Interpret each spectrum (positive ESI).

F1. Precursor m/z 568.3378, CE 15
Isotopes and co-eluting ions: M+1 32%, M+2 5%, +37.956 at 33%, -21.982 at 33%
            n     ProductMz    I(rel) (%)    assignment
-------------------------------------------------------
            1      104.1078            17    C5H14NO+
            2      125.0001            15    C2H6O4P+
            3      126.0042             1
            4      166.0614             2
            5      184.0732           100  C5H15NO4P+
            6      185.0773             6
            7      385.2740             2
            8      550.3212             3
            9      550.3381             2
           10      551.3211             1
           11      568.3386            22 C30H51NO7P+ (precursor)
Annotation: Lipid: LPC 22:6 (C30H50NO7P, [M+H]+). Eluted at 222 s.

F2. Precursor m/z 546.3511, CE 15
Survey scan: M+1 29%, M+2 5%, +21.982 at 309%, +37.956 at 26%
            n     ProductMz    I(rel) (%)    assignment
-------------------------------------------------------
            1      104.1074            27    C5H14NO+
            2      105.1115             6
            3      125.0001            15
            4      177.1278             2
            5      184.0731           100
            6      185.0761             7
            7      298.3455             2
            8      341.3007             7
            9      385.2763             2
           10      487.2239             3
           11      487.2764            37
           12      488.2770             5
           13      489.2352             4
           14      505.2257             4
           15      505.2365             3
           16      528.3462             4
           17      529.3459             3
           18      546.3545            22 C26H54NNaO7P+ (precursor)
Annotation: Composition C26H54NNaO7P+; not identified further. Eluted at 215 s.

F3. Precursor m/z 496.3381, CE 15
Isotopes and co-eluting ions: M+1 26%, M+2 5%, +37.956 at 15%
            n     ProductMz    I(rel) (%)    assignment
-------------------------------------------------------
            1      104.1068            16    C5H14NO+
            2      125.0000            15    C2H6O4P+
            3      126.0222            10
            4      133.1022             4
            5      157.1018             4     C12H13+
            6      166.0635             5  C5H13NO3P+
            7      184.0737           100  C5H15NO4P+
            8      185.0762             7
            9      199.1494             4
           10      209.1322             5     C16H17+
           11      213.1645             4
           12      227.1437             6    C16H19O+
           13      319.2414             5 C17H36O3P+ (C7H15NO4 lost)
           14      337.2510             8 C17H38O4P+ (C7H13NO3 lost)
           15      355.2610             4
           16      462.2649            17
           17      478.3252             8
           18      496.3372            12 C24H51NO7P+ (precursor)
Annotation: Level 3: LPC 16:0 | C24H50NO7P | [M+H]+. The spectrum gives chain length, not branching or attachment site. Eluted at 163 s.

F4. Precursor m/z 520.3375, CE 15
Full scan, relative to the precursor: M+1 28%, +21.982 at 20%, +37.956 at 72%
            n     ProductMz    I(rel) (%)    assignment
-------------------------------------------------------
            1      104.1073            17    C5H14NO+
            2      125.0004            16    C2H6O4P+
            3      166.0626             4
            4      184.0734           100  C5H15NO4P+
            5      185.0768             4
            6      337.2720             1
            7      460.2482             2
            8      461.2528             1
            9      502.3285             4 C26H49NO6P+ (H2O lost)
           10      504.3445             2
           11      506.3590             2
           12      520.3366            10 C26H51NO7P+ (precursor)
Annotation: Fragments are those of a lysophosphatidylcholine. Mass fits LPC 18:2, C26H50NO7P, as [M+H]+. The chain is known only by its carbons and double bonds. Eluted at 234 s.

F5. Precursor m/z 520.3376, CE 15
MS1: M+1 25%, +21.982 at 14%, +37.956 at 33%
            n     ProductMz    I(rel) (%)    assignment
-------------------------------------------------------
            1      104.1075            18    C5H14NO+
            2      125.0002            16    C2H6O4P+
            3      166.0627             4
            4      184.0735           100  C5H15NO4P+
            5      185.0764             4
            6      502.3285             3
            7      504.3441             3
            8      506.3585             2
            9      520.3375             7 C26H51NO7P+ (precursor)
Annotation: Fragments are those of a lysophosphatidylcholine. Mass fits LPC 18:2, C26H50NO7P, as [M+H]+. Eluted at 201 s.

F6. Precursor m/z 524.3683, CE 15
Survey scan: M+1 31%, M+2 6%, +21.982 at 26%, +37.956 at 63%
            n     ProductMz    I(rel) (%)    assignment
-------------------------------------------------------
            1      104.1070            14    C5H14NO+
            2      125.0002            14    C2H6O4P+
            3      166.0618             3
            4      183.8620             7
            5      184.0733           100  C5H15NO4P+
            6      185.0771             8
            7      186.0765             1
            8      506.3599             6 C26H53NO6P+ (H2O lost)
            9      524.3691            11 C26H55NO7P+ (precursor)
Annotation: [M+H]+ of LPC 18:0, C26H54NO7P (rule-based lipid annotation). Eluted at 181 s.

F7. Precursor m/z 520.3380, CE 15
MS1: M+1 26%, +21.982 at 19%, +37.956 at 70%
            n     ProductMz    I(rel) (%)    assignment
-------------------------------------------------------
            1      104.1075            23    C5H14NO+
            2      125.0002            17    C2H6O4P+
            3      166.0629             4
            4      184.0735           100  C5H15NO4P+
            5      185.0770             3
            6      337.2773             1
            7      460.2487             1
            8      502.3296             3
            9      503.3307             1
           10      504.3447             3
           11      520.3378             8 C26H51NO7P+ (precursor)
Annotation: Fragments are those of a lysophosphatidylcholine. Mass fits LPC 18:2, C26H50NO7P, as [M+H]+. Eluted at 261 s.

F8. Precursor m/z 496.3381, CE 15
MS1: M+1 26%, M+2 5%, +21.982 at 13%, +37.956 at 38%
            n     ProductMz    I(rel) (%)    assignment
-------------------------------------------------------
            1      104.1071            20    C5H14NO+
            2      105.0701             2
            3      125.0002            15    C2H6O4P+
            4      126.0222             6
            5      159.1192             2
            6      166.0625             4
            7      173.1317             2
            8      184.0732           100  C5H15NO4P+
            9      185.0758             5
           10      185.1320             2
           11      211.1468             2
           12      309.2578             2
           13      313.2693             3
           14      337.2513             3
           15      462.2646             2
           16      478.3300             8 C24H49NO6P+ (H2O lost)
           17      480.2726             3
           18      496.3377            15 C24H51NO7P+ (precursor)
Annotation: Fragments are those of a lysophosphatidylcholine. Mass fits LPC 16:0, C24H50NO7P, as [M+H]+. Branching and the place of the chain on the backbone are not determined. Eluted at 145 s.

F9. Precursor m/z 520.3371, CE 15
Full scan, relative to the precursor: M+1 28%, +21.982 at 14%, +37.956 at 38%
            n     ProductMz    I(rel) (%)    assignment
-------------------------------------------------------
            1      104.1075            10    C5H14NO+
            2      121.8817             1
            3      125.0001            15    C2H6O4P+
            4      148.0056             2
            5      166.0631             3
            6      184.0733           100  C5H15NO4P+
            7      185.0766             5
            8      484.2496             1
            9      502.3257             2
           10      504.3449             1
           11      506.3531             1
           12      520.3316             2
           13      520.3422             2 C26H51NO7P+ (precursor)
Annotation: [M+H]+ of LPC 18:2, C26H50NO7P (rule-based lipid annotation). The chain is known only by its carbons and double bonds. Eluted at 186 s.

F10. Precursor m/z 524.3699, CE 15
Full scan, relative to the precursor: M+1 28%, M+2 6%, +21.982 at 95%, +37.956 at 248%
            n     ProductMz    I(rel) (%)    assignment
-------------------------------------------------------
            1      104.1078            18    C5H14NO+
            2      105.1114             1
            3      125.0003            15    C2H6O4P+
            4      166.0624             4
            5      184.0734           100  C5H15NO4P+
            6      185.0766             8
            7      186.0771             1
            8      341.3060             5 C21H41O3+ (C5H14NO4P lost)
            9      481.2354             1
           10      506.3587             9
           11      507.3687             2
           12      524.3687            20 C26H55NO7P+ (precursor)
Annotation: Lipid: LPC 18:0 (C26H54NO7P, [M+H]+). Branching and the place of the chain on the backbone are not determined. Eluted at 250 s.

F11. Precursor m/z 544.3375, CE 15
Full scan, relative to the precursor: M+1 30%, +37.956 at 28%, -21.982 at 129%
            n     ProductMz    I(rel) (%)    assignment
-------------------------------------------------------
            1      104.1071            23    C5H14NO+
            2      105.1114             1
            3      125.0003            15    C2H6O4P+
            4      146.9820             2
            5      166.0627             5  C5H13NO3P+
            6      184.0733           100  C5H15NO4P+
            7      185.0782             6
            8      258.1055             1
            9      339.2817             1
           10      341.3014             2
           11      484.2469             2
           12      485.2626             9
           13      486.2664             3
           14      487.2782             9
           15      488.2743             1
           16      505.2293             3
           17      526.3292             8 C28H49NO6P+ (H2O lost)
           18      544.3383            17 C28H51NO7P+ (precursor)
Annotation: Lipid LPC 20:4 (C28H50NO7P, [M+H]+); chains and positions are not fixed. Eluted at 222 s.

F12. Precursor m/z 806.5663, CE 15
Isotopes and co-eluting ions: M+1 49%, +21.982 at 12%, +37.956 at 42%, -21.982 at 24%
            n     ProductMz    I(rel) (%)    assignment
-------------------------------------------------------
            1      125.0003             7    C2H6O4P+
            2      184.0733           100  C5H15NO4P+
            3      185.0770             5
            4      806.5667            20 C46H81NO8P+ (precursor)
Annotation: C46H81NO8P+; most likely C46H80NO8P as [M+H]+. No structure assigned. Eluted at 137 s.

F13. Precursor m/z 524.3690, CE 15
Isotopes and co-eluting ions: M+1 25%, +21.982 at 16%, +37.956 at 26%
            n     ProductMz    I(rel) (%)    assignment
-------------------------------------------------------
            1      104.1076            18    C5H14NO+
            2      105.1101             2
            3      125.0002            17    C2H6O4P+
            4      166.0605             2
            5      166.0657             1
            6      184.0735           100  C5H15NO4P+
            7      185.0768             7
            8      186.0755             1
            9      258.1077             1
           10      341.3041             2
           11      385.2738             3
           12      506.3588             8
           13      507.3653             2
           14      524.3677            16 C26H55NO7P+ (precursor)
Annotation: lysophosphatidylcholine; LPC 18:0; C26H54NO7P; [M+H]+. Eluted at 214 s.

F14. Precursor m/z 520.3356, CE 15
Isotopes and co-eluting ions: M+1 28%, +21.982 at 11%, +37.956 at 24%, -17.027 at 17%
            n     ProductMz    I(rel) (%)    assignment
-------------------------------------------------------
            1      104.1074            16    C5H14NO+
            2      125.0000            10    C2H6O4P+
            3      133.0895             1
            4      148.0063             3
            5      166.0622             4
            6      184.0729           100  C5H15NO4P+
            7      185.0734             2
            8      185.0792             1
            9      186.0779             1
           10      282.0476             1
           11      395.2443             1
           12      395.2599             2
           13      484.2442             3
           14      502.3317             3
           15      504.3463             2
           16      517.9039             2
           17      520.3361            11 C26H51NO7P+ (precursor)
Annotation: Fragments are those of a lysophosphatidylcholine. Mass fits LPC 18:2, C26H50NO7P, as [M+H]+. Eluted at 147 s.

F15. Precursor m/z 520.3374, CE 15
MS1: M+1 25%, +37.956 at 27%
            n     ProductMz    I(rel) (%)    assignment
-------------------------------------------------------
            1      104.1073            19    C5H14NO+
            2      105.1108             1
            3      125.0002            15    C2H6O4P+
            4      166.0632             4
            5      184.0734           100  C5H15NO4P+
            6      185.0772             5
            7      460.2495             1
            8      502.3274             6
            9      503.3301             1
           10      504.3434             2
           11      520.3370            12 C26H51NO7P+ (precursor)
Annotation: Level 3: LPC 18:2 | C26H50NO7P | [M+H]+. Eluted at 217 s.

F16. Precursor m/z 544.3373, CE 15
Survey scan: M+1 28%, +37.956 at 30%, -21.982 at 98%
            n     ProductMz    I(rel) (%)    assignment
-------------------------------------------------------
            1      104.1075            17    C5H14NO+
            2      105.1114             1
            3      125.0002            15    C2H6O4P+
            4      146.9824             1
            5      166.0629             3
            6      184.0733           100  C5H15NO4P+
            7      185.0761             5
            8      485.2591             3
            9      487.2780             5
           10      488.2843             1
           11      526.3147             1
           12      526.3282             3
           13      527.3297             2
           14      544.3361            14 C28H51NO7P+ (precursor)
Annotation: [M+H]+ of LPC 20:4, C28H50NO7P (rule-based lipid annotation). The chain is known only by its carbons and double bonds. Eluted at 190 s.

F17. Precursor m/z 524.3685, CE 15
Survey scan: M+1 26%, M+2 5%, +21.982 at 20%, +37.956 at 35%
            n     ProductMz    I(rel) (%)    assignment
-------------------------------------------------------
            1      104.1074            16    C5H14NO+
            2      125.0005            14    C2H6O4P+
            3      157.1035             1
            4      166.0632             4  C5H13NO3P+
            5      184.0732           100  C5H15NO4P+
            6      185.0769             5
            7      341.3061             5 C21H41O3+ (C5H14NO4P lost)
            8      385.2687             2
            9      481.2301             3
           10      506.3573             6
           11      507.3571             2
           12      524.3698            19 C26H55NO7P+ (precursor)
Annotation: [M+H]+ of LPC 18:0, C26H54NO7P (rule-based lipid annotation). Branching and the place of the chain on the backbone are not determined. Eluted at 231 s.

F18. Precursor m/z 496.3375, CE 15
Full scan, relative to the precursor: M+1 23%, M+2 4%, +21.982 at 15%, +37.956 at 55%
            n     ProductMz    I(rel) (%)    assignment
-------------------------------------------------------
            1      104.1076            14    C5H14NO+
            2      119.0863             3
            3      125.0003            19    C2H6O4P+
            4      126.0231            12
            5      147.1183             3
            6      157.1015             3
            7      159.1172             4
            8      166.0639             4  C5H13NO3P+
            9      184.0735           100  C5H15NO4P+
           10      185.0772             7
           11      213.1639             2
           12      319.2422             5
           13      337.2512             6 C17H38O4P+ (C7H13NO3 lost)
           14      355.2673             3
           15      462.2653             5
           16      478.3249             7
           17      480.2726             4
           18      496.3387            12 C24H51NO7P+ (precursor)
Annotation: lysophosphatidylcholine; LPC 16:0; C24H50NO7P; [M+H]+. Eluted at 180 s.

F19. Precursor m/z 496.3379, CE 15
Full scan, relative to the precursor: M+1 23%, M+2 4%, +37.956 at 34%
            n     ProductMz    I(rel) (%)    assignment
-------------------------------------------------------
            1      104.1075            19    C5H14NO+
            2      105.1104             1
            3      125.0001            15    C2H6O4P+
            4      126.0219             2
            5      166.0626             4  C5H13NO3P+
            6      184.0735           100  C5H15NO4P+
            7      185.0762             6
            8      313.2733             4
            9      337.2549             1
           10      462.2674             1
           11      478.3275             8
           12      479.3320             1
           13      496.3380            14 C24H51NO7P+ (precursor)
Annotation: [M+H]+ of LPC 16:0, C24H50NO7P (rule-based lipid annotation). Branching and the place of the chain on the backbone are not determined. Eluted at 230 s.

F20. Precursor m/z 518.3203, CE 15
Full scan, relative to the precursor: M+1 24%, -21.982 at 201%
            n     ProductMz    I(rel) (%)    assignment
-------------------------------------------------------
            1      104.1076            34    C5H14NO+
            2      125.0001            16
            3      146.9818             7  C2H5NaO4P+
            4      148.0038             2
            5      166.0639             4
            6      184.0734           100
            7      185.0775             4
            8      313.2732            14   C19H37O3+
            9      314.2763             3
           10      337.2712             1
           11      415.2217             2
           12      459.2467            70
           13      460.2507            16
           14      461.2501             3
           15      502.3273             6
           16      503.3325             2
           17      504.3397             2
           18      518.3207            12 C24H50NNaO7P+ (precursor)
Annotation: Composition C24H50NNaO7P+; not identified further. Eluted at 255 s.

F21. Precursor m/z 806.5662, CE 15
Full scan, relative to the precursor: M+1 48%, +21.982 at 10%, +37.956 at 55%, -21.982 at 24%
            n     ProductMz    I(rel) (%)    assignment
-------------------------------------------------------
            1      125.0003             6    C2H6O4P+
            2      184.0734           100  C5H15NO4P+
            3      185.0768             6
            4      186.0774             1
            5      806.5652            20 C46H81NO8P+ (precursor)
Annotation: C46H81NO8P+; most likely C46H80NO8P as [M+H]+. No structure assigned. Eluted at 171 s.

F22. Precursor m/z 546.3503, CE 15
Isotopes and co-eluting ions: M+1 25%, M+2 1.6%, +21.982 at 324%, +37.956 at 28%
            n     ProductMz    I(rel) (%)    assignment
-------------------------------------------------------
            1      104.1076            34    C5H14NO+
            2      125.0004            15
            3      146.9806             4
            4      166.0654             3
            5      184.0732           100
            6      185.0751             9
            7      341.2996             5
            8      341.3098             5
            9      481.4731             3
           10      486.2632             7
           11      487.2185             6
           12      487.2742            49
           13      488.2809            17
           14      489.2850             5
           15      505.2309            12
           16      528.3362             3
           17      528.3477             4
           18      546.3475            30
Annotation: Composition C26H54NNaO7P+; not identified further. Another ion of the same compound would help confirm this. Eluted at 232 s.

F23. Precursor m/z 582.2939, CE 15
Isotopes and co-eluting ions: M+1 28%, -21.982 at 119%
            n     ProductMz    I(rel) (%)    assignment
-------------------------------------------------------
            1      104.1074            87    C5H14NO+
            2      105.1124             5
            3      184.0732             5
            4      188.1001             3
            5      226.7901             2
            6      321.0778             2
            7      343.1968             2
            8      445.2943             6
            9      522.6440             2
           10      523.2192           100 C21H42NaO9P2+ (C3H9N lost)
           11      524.2175            11
           12      524.2307             8
           13      524.2430             3
           14      524.3635             2
           15      525.2316            13
           16      525.2464             5
           17      526.2416             9
           18      582.2999            23 C24H51NNaO9P2+ (precursor)
Annotation: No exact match. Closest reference: LPC O-16:1 ([M+Na]+ 502.3268), shifted by +79.9663 (+HO3P). Ion C24H51NNaO9P2+, neutral C24H51NO9P2. The link is tentative. Eluted at 258 s.

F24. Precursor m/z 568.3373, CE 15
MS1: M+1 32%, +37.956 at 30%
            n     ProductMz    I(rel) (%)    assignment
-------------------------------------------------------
            1      104.1073            16    C5H14NO+
            2      124.9999            16    C2H6O4P+
            3      166.0624             5  C5H13NO3P+
            4      184.0735           100  C5H15NO4P+
            5      185.0759             9
            6      550.3247             7
            7      551.3279             1
            8      568.3373            19 C30H51NO7P+ (precursor)
Annotation: lysophosphatidylcholine; LPC 22:6; C30H50NO7P; [M+H]+. The chain is known only by its carbons and double bonds. Eluted at 187 s.

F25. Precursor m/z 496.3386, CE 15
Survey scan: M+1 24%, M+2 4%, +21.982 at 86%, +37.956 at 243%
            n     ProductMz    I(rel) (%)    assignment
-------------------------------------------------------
            1      104.1075            18    C5H14NO+
            2      125.0001            15    C2H6O4P+
            3      126.0225             2
            4      166.0630             3
            5      184.0735           100  C5H15NO4P+
            6      185.0768             6
            7      313.2735             4
            8      337.2517             1
            9      462.2613             1
           10      478.3283             6 C24H49NO6P+ (H2O lost)
           11      479.3298             1
           12      496.3392            15 C24H51NO7P+ (precursor)
Annotation: LPC 16:0, C24H50NO7P, [M+H]+; lysophosphatidylcholine by its class-specific fragments. Branching and the place of the chain on the backbone are not determined. Eluted at 248 s.

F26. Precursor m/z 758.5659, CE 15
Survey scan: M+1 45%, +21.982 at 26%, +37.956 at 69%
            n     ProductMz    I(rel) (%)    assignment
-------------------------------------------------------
            1      125.0001             5    C2H6O4P+
            2      166.0639             1
            3      184.0733           100  C5H15NO4P+
            4      185.0762             6
            5      281.0501             4
            6      341.0168             1
            7      758.5659            18 C42H81NO8P+ (precursor)
Annotation: PC 34:2, C42H80NO8P, [M+H]+; phosphatidylcholine by its class-specific fragments. Eluted at 175 s.

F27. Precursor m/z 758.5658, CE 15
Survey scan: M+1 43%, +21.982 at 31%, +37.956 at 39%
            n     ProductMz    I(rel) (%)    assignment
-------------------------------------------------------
            1      125.0006             7    C2H6O4P+
            2      147.0670             2
            3      184.0734           100  C5H15NO4P+
            4      185.0770             6
            5      186.0766             1
            6      207.0319             2
            7      221.0847             2
            8      281.0513             7
            9      282.0515             2
           10      341.0176             3
           11      415.0374             1
           12      758.5673            15 C42H81NO8P+ (precursor)
Annotation: Lipid: PC 34:2 (C42H80NO8P, [M+H]+). Sum composition; the individual chains are not resolved. Eluted at 141 s.

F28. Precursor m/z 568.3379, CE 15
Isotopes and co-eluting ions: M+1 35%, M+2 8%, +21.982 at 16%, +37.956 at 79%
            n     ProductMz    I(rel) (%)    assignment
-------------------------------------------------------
            1      104.1072            29    C5H14NO+
            2      105.1104             2
            3      125.0002            21    C2H6O4P+
            4      166.0607             2
            5      184.0734           100  C5H15NO4P+
            6      185.0781             4
            7      219.8931             1
            8      271.2375             1
            9      306.8103             1
           10      385.2734             3
           11      425.2504             2
           12      508.2438             2
           13      509.2625             5
           14      510.2608             3
           15      525.2355             2
           16      550.3223             9
           17      551.3356             3
           18      568.3378            20 C30H51NO7P+ (precursor)
Annotation: Lipid: LPC 22:6 (C30H50NO7P, [M+H]+). Double-bond position and branching are not determined. Eluted at 262 s.

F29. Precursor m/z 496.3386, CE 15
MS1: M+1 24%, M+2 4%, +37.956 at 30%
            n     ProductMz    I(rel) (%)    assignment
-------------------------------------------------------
            1      104.1077            12    C5H14NO+
            2      125.0002            15    C2H6O4P+
            3      126.0225             3
            4      159.1172             1
            5      166.0633             3
            6      184.0734           100  C5H15NO4P+
            7      185.0768             7
            8      186.0762             2
            9      313.2736             2
           10      319.2422             1
           11      337.2512             2
           12      355.2625             1
           13      478.3280             5
           14      479.3362             1
           15      496.3383            10 C24H51NO7P+ (precursor)
Annotation: lysophosphatidylcholine; LPC 16:0; C24H50NO7P; [M+H]+. Eluted at 196 s.

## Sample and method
MS platform: Waters SYNAPT G2-S
